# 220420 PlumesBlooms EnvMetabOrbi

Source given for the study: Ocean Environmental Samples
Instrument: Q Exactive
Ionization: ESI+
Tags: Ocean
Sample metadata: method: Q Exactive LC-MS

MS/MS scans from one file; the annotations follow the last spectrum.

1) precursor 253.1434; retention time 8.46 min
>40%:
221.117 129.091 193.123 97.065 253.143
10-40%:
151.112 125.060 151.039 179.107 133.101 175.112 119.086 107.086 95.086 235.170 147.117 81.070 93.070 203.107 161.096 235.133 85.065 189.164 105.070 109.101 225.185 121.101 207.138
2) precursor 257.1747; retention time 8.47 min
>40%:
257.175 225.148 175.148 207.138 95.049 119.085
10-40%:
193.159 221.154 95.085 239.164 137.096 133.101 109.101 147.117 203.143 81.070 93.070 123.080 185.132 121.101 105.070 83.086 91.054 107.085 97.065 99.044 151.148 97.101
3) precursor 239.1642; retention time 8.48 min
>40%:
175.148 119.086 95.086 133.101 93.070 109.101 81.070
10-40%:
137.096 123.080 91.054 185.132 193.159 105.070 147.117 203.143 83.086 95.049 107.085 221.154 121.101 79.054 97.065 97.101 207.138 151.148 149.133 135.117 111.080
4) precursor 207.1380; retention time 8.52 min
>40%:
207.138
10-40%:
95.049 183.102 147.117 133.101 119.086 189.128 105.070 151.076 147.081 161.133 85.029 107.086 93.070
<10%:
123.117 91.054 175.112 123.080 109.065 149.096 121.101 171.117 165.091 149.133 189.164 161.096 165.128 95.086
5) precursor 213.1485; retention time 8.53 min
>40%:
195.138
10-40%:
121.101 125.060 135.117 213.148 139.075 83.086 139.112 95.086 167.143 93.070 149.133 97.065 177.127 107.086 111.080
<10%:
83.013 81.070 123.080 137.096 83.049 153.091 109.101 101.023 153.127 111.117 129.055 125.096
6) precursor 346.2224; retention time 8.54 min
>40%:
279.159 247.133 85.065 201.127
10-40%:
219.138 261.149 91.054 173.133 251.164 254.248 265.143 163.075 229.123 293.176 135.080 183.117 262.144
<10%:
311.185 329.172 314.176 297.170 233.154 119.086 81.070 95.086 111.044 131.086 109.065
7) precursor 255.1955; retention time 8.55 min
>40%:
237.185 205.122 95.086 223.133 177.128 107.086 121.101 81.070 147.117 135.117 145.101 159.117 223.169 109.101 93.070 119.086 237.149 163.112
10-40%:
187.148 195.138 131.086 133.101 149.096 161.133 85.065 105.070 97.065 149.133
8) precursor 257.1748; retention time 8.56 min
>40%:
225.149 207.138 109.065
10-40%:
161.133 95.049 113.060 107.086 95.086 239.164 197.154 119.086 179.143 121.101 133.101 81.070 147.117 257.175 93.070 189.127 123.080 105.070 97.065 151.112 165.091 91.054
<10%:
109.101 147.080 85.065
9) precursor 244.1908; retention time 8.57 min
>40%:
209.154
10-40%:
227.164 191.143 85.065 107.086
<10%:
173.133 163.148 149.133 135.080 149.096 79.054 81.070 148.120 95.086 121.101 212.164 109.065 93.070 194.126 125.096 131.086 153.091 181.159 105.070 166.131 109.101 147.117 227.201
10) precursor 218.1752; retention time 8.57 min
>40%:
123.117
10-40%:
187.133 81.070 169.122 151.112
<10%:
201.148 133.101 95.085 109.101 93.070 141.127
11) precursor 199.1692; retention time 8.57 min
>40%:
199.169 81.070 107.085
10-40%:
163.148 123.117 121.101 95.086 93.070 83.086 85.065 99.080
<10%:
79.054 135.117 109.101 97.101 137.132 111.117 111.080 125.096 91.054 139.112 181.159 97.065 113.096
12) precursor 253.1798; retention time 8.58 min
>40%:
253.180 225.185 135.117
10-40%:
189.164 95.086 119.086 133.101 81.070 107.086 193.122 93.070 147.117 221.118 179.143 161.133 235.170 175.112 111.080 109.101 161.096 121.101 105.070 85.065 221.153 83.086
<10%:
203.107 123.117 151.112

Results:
1 (253.1434): The ion is C14H21O4+. Estimated probability 1.00.
Annotated peaks: 81.070 C6H9+ (loss of C8H12O4) | 85.065 C5H9O+ (loss of C9H12O3) | 93.070 C7H9+ (loss of C7H12O4) | 95.086 C7H11+ (loss of C7H10O4) | 97.065 C6H9O+ (loss of C8H12O3) | 105.070 C8H9+ (loss of C6H12O4) | 107.086 C8H11+ (loss of C6H10O4) | 109.101 C8H13+ (loss of C6H8O4) | 119.086 C9H11+ (loss of C5H10O4) | 121.101 C9H13+ (loss of C5H8O4) | 125.060 C7H9O2+ (loss of C7H12O2) | 129.091 C7H13O2+ (loss of C7H8O2) | 133.101 C10H13+ (loss of C4H8O4) | 147.117 C11H15+ (loss of C3H6O4) | 151.039 C8H7O3+ (loss of C6H14O) | 151.112 C10H15O+ (loss of C4H6O3) | 161.096 C11H13O+ (loss of C3H8O3) | 175.112 C12H15O+ (loss of C2H6O3) | 179.107 C11H15O2+ (loss of C3H6O2) | 193.123 C12H17O2+ (loss of C2H4O2) | 203.107 C13H15O2+ (loss of CH6O2) | 207.138 C13H19O2+ (loss of CH2O2) | 221.117 C13H17O3+ (loss of CH4O) | 235.133 C14H19O3+ (loss of H2O) | 253.143 precursor
2 (257.1747): The ion is C14H25O4+. Class: Fatty Acyls.
Annotated peaks: 81.070 C6H9+ (loss of C8H16O4) | 83.086 C6H11+ (loss of C8H14O4) | 91.054 C7H7+ (loss of C7H18O4) | 93.070 C7H9+ (loss of C7H16O4) | 95.049 C6H7O+ (loss of C8H18O3) | 95.085 C7H11+ (loss of C7H14O4) | 97.065 C6H9O+ (loss of C8H16O3) | 97.101 C7H13+ (loss of C7H12O4) | 99.044 C5H7O2+ (loss of C9H18O2) | 105.070 C8H9+ (loss of C6H16O4) | 107.085 C8H11+ (loss of C6H14O4) | 109.101 C8H13+ (loss of C6H12O4) | 119.085 C9H11+ (loss of C5H14O4) | 121.101 C9H13+ (loss of C5H12O4) | 123.080 C8H11O+ (loss of C6H14O3) | 133.101 C10H13+ (loss of C4H12O4) | 137.096 C9H13O+ (loss of C5H12O3) | 147.117 C11H15+ (loss of C3H10O4) | 151.148 C11H19+ (loss of C3H6O4) | 175.148 C13H19+ (loss of CH6O4) | 185.132 C14H17+ (loss of H8O4) | 193.159 C13H21O+ (loss of CH2O2 + H2O) | 203.143 C14H19O+ (loss of 3 H2O) | 207.138 C13H19O2+ (loss of CH6O2) | 221.154 C14H21O2+ (loss of 2 H2O) | 225.148 C13H21O3+ (loss of CH4O) | 239.164 C14H23O3+ (loss of H2O) | 257.175 precursor
3 (239.1642): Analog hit: Brassylic acid | O=C(O)CCCCCCCCCCCC(=O)O | [M+H-H2O]+ | delta +12.0000 | +C. Ion formula C14H23O3+. The formula is firmer than the structure. May be an in-source fragment of 2.
Annotated peaks: 79.054 C6H7+ (loss of C8H16O3) | 81.070 C6H9+ (loss of C8H14O3) | 83.086 C6H11+ (loss of C8H12O3) | 91.054 C7H7+ (loss of C7H16O3) | 93.070 C7H9+ (loss of C7H14O3) | 95.049 C6H7O+ (loss of C8H16O2) | 95.086 C7H11+ (loss of C7H12O3) | 97.065 C6H9O+ (loss of C8H14O2) | 97.101 C7H13+ (loss of C7H10O3) | 105.070 C8H9+ (loss of C6H14O3) | 107.085 C8H11+ (loss of C6H12O3) | 109.101 C8H13+ (loss of C6H10O3) | 111.080 C7H11O+ (loss of C7H12O2) | 119.086 C9H11+ (loss of C5H12O3) | 121.101 C9H13+ (loss of C5H10O3) | 123.080 C8H11O+ (loss of C6H12O2) | 133.101 C10H13+ (loss of C4H10O3) | 135.117 C10H15+ (loss of C4H8O3) | 137.096 C9H13O+ (loss of C5H10O2) | 147.117 C11H15+ (loss of C3H8O3) | 149.133 C11H17+ (loss of C3H6O3) | 175.148 C13H19+ (loss of CH2O2 + H2O) | 185.132 C14H17+ (loss of 3 H2O) | 193.159 C13H21O+ (loss of CH2O2) | 203.143 C14H19O+ (loss of 2 H2O) | 221.154 C14H21O2+ (loss of H2O)
4 (207.1380): The ion is C13H19O2+. Estimated probability 1.00.
Annotated peaks: 85.029 C4H5O2+ (loss of C9H14) | 91.054 C7H7+ (loss of C6H12O2) | 93.070 C7H9+ (loss of C6H10O2) | 95.049 C6H7O+ (loss of C7H12O) | 95.086 C7H11+ (loss of C6H8O2) | 105.070 C8H9+ (loss of C5H10O2) | 107.086 C8H11+ (loss of C5H8O2) | 109.065 C7H9O+ (loss of C6H10O) | 119.086 C9H11+ (loss of C4H8O2) | 121.101 C9H13+ (loss of C4H6O2) | 123.080 C8H11O+ (loss of C5H8O) | 123.117 C9H15+ (loss of C4H4O2) | 133.101 C10H13+ (loss of C3H6O2) | 147.081 C10H11O+ (loss of C3H8O) | 147.117 C11H15+ (loss of C2H4O2) | 149.096 C10H13O+ (loss of C3H6O) | 149.133 C11H17+ (loss of C2H2O2) | 151.076 C9H11O2+ (loss of C4H8) | 161.096 C11H13O+ (loss of C2H6O) | 161.133 C12H17+ (loss of CH2O2) | 165.091 C10H13O2+ (loss of C3H6) | 165.128 C11H17O+ (loss of C2H2O) | 171.117 C13H15+ (loss of 2 H2O) | 175.112 C12H15O+ (loss of CH4O) | 189.128 C13H17O+ (loss of H2O) | 207.138 precursor
5 (213.1485): C12H21O3+; most likely C12H20O3 as [M+H]+. No structure assigned. Estimated probability 0.95.
Annotated peaks: 81.070 C6H9+ (loss of C6H12O3) | 83.013 C4H3O2+ (loss of C8H18O) | 83.049 C5H7O+ (loss of C7H14O2) | 83.086 C6H11+ (loss of C6H10O3) | 93.070 C7H9+ (loss of C5H12O3) | 95.086 C7H11+ (loss of C5H10O3) | 97.065 C6H9O+ (loss of C6H12O2) | 101.023 C4H5O3+ (loss of C8H16) | 107.086 C8H11+ (loss of C4H10O3) | 109.101 C8H13+ (loss of C4H8O3) | 111.080 C7H11O+ (loss of C5H10O2) | 111.117 C8H15+ (loss of C4H6O3) | 121.101 C9H13+ (loss of C3H8O3) | 123.080 C8H11O+ (loss of C4H10O2) | 125.060 C7H9O2+ (loss of C5H12O) | 125.096 C8H13O+ (loss of C4H8O2) | 129.055 C6H9O3+ (loss of C6H12) | 135.117 C10H15+ (loss of C2H6O3) | 137.096 C9H13O+ (loss of C3H8O2) | 139.075 C8H11O2+ (loss of C4H10O) | 139.112 C9H15O+ (loss of C3H6O2) | 149.133 C11H17+ (loss of CH2O2 + H2O) | 153.091 C9H13O2+ (loss of C3H8O) | 153.127 C10H17O+ (loss of C2H4O2) | 167.143 C11H19O+ (loss of CH2O2) | 177.127 C12H17O+ (loss of 2 H2O) | 195.138 C12H19O2+ (loss of H2O) | 213.148 precursor
6 (346.2224): C17H32NO6+; most likely C17H28O6 as [M+NH4]+. No structure assigned.
Annotated peaks: 81.070 C6H9+ | 85.065 C5H9O+ | 91.054 C7H7+ | 95.086 C7H11+ | 109.065 C7H9O+ | 111.044 C6H7O2+ | 119.086 C9H11+ | 131.086 C10H11+ | 135.080 C9H11O+ | 163.075 C10H11O2+ (loss of C7H21NO4) | 173.133 C13H17+ (loss of C4H15NO6) | 183.117 C14H15+ (loss of C3H17NO6) | 201.127 C14H17O+ (loss of C3H15NO5) | 219.138 C14H19O2+ (loss of C3H13NO4) | 229.123 C15H17O2+ (loss of C2H15NO4) | 233.154 C15H21O2+ (loss of C2H11NO4) | 247.133 C15H19O3+ (loss of C2H13NO3) | 251.164 C15H23O3+ (loss of C2H9NO3) | 261.149 C16H21O3+ (loss of CH11NO3) | 262.144 C15H20NO3+ (loss of C2H12O3) | 265.143 C15H21O4+ (loss of C2H11NO2) | 279.159 C16H23O4+ (loss of CH9NO2) | 293.176 C17H25O4+ (loss of 2 H2O + NH3) | 297.170 C16H25O5+ (loss of CH7NO) | 311.185 C17H27O5+ (loss of H2O + NH3)
7 (255.1955): The ion is C15H27O3+. Estimated probability 0.99.
Annotated peaks: 81.070 C6H9+ (loss of C9H18O3) | 85.065 C5H9O+ (loss of C10H18O2) | 93.070 C7H9+ (loss of C8H18O3) | 95.086 C7H11+ (loss of C8H16O3) | 97.065 C6H9O+ (loss of C9H18O2) | 105.070 C8H9+ (loss of C7H18O3) | 107.086 C8H11+ (loss of C7H16O3) | 109.101 C8H13+ (loss of C7H14O3) | 119.086 C9H11+ (loss of C6H16O3) | 121.101 C9H13+ (loss of C6H14O3) | 131.086 C10H11+ (loss of C5H16O3) | 133.101 C10H13+ (loss of C5H14O3) | 135.117 C10H15+ (loss of C5H12O3) | 149.133 C11H17+ (loss of C4H10O3) | 159.117 C12H15+ (loss of C3H12O3) | 161.133 C12H17+ (loss of C3H10O3) | 177.128 C12H17O+ (loss of C3H10O2) | 187.148 C14H19+ (loss of CH8O3) | 195.138 C12H19O2+ (loss of C3H8O) | 223.169 C14H23O2+ (loss of CH4O) | 237.185 C15H25O2+ (loss of H2O)
8 (257.1748): C14H25O4+; most likely C14H24O4 as [M+H]+. No structure assigned.
Annotated peaks: 81.070 C6H9+ (loss of C8H16O4) | 85.065 C5H9O+ (loss of C9H16O3) | 91.054 C7H7+ (loss of C7H18O4) | 93.070 C7H9+ (loss of C7H16O4) | 95.049 C6H7O+ (loss of C8H18O3) | 95.086 C7H11+ (loss of C7H14O4) | 97.065 C6H9O+ (loss of C8H16O3) | 105.070 C8H9+ (loss of C6H16O4) | 107.086 C8H11+ (loss of C6H14O4) | 109.065 C7H9O+ (loss of C7H16O3) | 109.101 C8H13+ (loss of C6H12O4) | 113.060 C6H9O2+ (loss of C8H16O2) | 119.086 C9H11+ (loss of C5H14O4) | 121.101 C9H13+ (loss of C5H12O4) | 123.080 C8H11O+ (loss of C6H14O3) | 133.101 C10H13+ (loss of C4H12O4) | 147.117 C11H15+ (loss of C3H10O4) | 151.112 C10H15O+ (loss of C4H10O3) | 161.133 C12H17+ (loss of C2H8O4) | 179.143 C12H19O+ (loss of C2H6O3) | 189.127 C13H17O+ (loss of CH8O3) | 197.154 C12H21O2+ (loss of C2H4O2) | 207.138 C13H19O2+ (loss of CH6O2) | 225.149 C13H21O3+ (loss of CH4O) | 239.164 C14H23O3+ (loss of H2O) | 257.175 precursor
9 (244.1908): C13H26NO3+; most likely C13H22O3 as [M+NH4]+. No structure assigned.
Annotated peaks: 85.065 C5H9O+ (loss of C8H17NO2) | 107.086 C8H11+ (loss of C5H15NO3) | 149.133 C11H17+ (loss of C2H9NO3) | 163.148 C12H19+ (loss of CH7NO3) | 173.133 C13H17+ (loss of H9NO3) | 191.143 C13H19O+ (loss of 2 H2O + NH3) | 209.154 C13H21O2+ (loss of H2O + NH3) | 227.164 C13H23O3+ (loss of NH3)
10 (218.1752): The ion is C11H24NO3+. Class: Fatty Acyls. Estimated probability 1.00.
Annotated peaks: 81.070 C6H9+ (loss of C5H15NO3) | 123.117 C9H15+ (loss of C2H9NO3) | 133.101 C10H13+ (loss of CH11NO3) | 151.112 C10H15O+ (loss of CH9NO2) | 169.122 C10H17O2+ (loss of CH7NO) | 187.133 C10H19O3+ (loss of CH5N) | 201.148 C11H21O3+ (loss of NH3)
11 (199.1692): The ion is C12H23O2+. Estimated probability 1.00.
Annotated peaks: 79.054 C6H7+ (loss of C6H16O2) | 81.070 C6H9+ (loss of C6H14O2) | 83.086 C6H11+ (loss of C6H12O2) | 85.065 C5H9O+ (loss of C7H14O) | 93.070 C7H9+ (loss of C5H14O2) | 95.086 C7H11+ (loss of C5H12O2) | 97.101 C7H13+ (loss of C5H10O2) | 99.080 C6H11O+ (loss of C6H12O) | 107.085 C8H11+ (loss of C4H12O2) | 109.101 C8H13+ (loss of C4H10O2) | 121.101 C9H13+ (loss of C3H10O2) | 123.117 C9H15+ (loss of C3H8O2) | 135.117 C10H15+ (loss of C2H8O2) | 137.132 C10H17+ (loss of C2H6O2) | 163.148 C12H19+ (loss of 2 H2O) | 199.169 precursor
12 (253.1798): The ion is C15H25O3+. Estimated probability 1.00.
Annotated peaks: 81.070 C6H9+ (loss of C9H16O3) | 83.086 C6H11+ (loss of C9H14O3) | 85.065 C5H9O+ (loss of C10H16O2) | 93.070 C7H9+ (loss of C8H16O3) | 95.086 C7H11+ (loss of C8H14O3) | 105.070 C8H9+ (loss of C7H16O3) | 107.086 C8H11+ (loss of C7H14O3) | 109.101 C8H13+ (loss of C7H12O3) | 111.080 C7H11O+ (loss of C8H14O2) | 119.086 C9H11+ (loss of C6H14O3) | 121.101 C9H13+ (loss of C6H12O3) | 123.117 C9H15+ (loss of C6H10O3) | 133.101 C10H13+ (loss of C5H12O3) | 135.117 C10H15+ (loss of C5H10O3) | 147.117 C11H15+ (loss of C4H10O3) | 151.112 C10H15O+ (loss of C5H10O2) | 161.133 C12H17+ (loss of C3H8O3) | 175.112 C12H15O+ (loss of C3H10O2) | 179.143 C12H19O+ (loss of C3H6O2) | 189.164 C14H21+ (loss of CH2O2 + H2O) | 193.122 C12H17O2+ (loss of C3H8O) | 221.153 C14H21O2+ (loss of CH4O) | 225.185 C14H25O2+ (loss of CO) | 235.170 C15H23O2+ (loss of H2O) | 253.180 precursor
